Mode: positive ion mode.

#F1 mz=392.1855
[85.0292, 1]; [128.0676, 1]; [153.0551, 2] (C8H9O3+); [235.0963, 1] (C13H15O4+); [239.0200, 1];
[259.0974, 1] (C15H15O4+); [262.2248, 1]; [304.0910, 1]; [306.1120, 5] (C19H16NO3+ loss of C5H10O); [316.0967, 5];
[317.1046, 18] (C20H15NO3+•); [317.1394, 1]; [318.1128, 1]; [320.0545, 1]; [320.0915, 15] (C19H14NO4+ loss of C5H12);
[330.1128, 7] (C21H16NO3+ loss of C3H10O); [334.1073, 10] (C20H16NO4+ loss of C4H10); [335.1149, 22] (C20H17NO4+•); [346.1444, 1]; [348.1226, 17] (C21H18NO4+ loss of C3H8);
[348.1617, 1]; [351.2063, 1]; [359.1529, 1]; [360.1587, 15] (C23H22NO3+ loss of CH4O); [362.1387, 12] (C22H20NO4+ loss of C2H6);
[376.1550, 1] (C23H22NO4+ loss of CH4); [377.1619, 3] (C23H23NO4+•); [392.1856, 100] (precursor)
Annotation: Composition C24H26NO4+; not identified further. Estimated probability 1.00. CE 27.5.

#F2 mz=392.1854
[153.0545, 4] (C8H9O3+); [213.0751, 1]; [334.1071, 9] (C20H16NO4+ loss of C4H10); [347.1526, 1]; [348.1220, 3] (C21H18NO4+ loss of C3H8);
[348.1600, 7] (C22H22NO3+ loss of C2H4O); [349.1312, 6] (C21H19NO4+•); [376.1544, 24] (C23H22NO4+ loss of CH4); [377.1621, 6] (C23H23NO4+•); [392.1858, 100] (precursor)
Annotation: Composition C24H26NO4+; not identified further. Estimated probability 1.00. CE 27.5.

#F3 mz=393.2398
[55.0552, 4]; [57.0345, 2]; [57.0708, 35] (C4H9+); [67.0550, 8] (C5H7+); [69.0706, 6] (C5H9+);
[71.0863, 26] (C5H11+); [81.0706, 12] (C6H9+); [83.0863, 9] (C6H11+); [85.1019, 13] (C6H13+); [95.0860, 21] (C7H11+);
[97.1014, 2]; [98.9846, 44] (H4O4P+); [109.1015, 9] (C8H13+); [155.0103, 100] (C3H8O5P+); [239.2365, 18] (C16H31O+);
[393.2389, 13] (precursor)
Annotation: Composition C19H38O6P+; not identified further. Likely class: Glycerophospholipids. Estimated probability 1.00. CE 27.5.
Candidates for C19H37O6P [M+H]+, with the chance of each: CPA(16:0/0:0), CCCCCCCCCCCCCCCC(=O)OCC1COP(=O)(O)O1 (0.30) | none of these (0.70)

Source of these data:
Species named by the depositors: Coptis chinensis
Mass spectrometer: Q Exactive
Dataset: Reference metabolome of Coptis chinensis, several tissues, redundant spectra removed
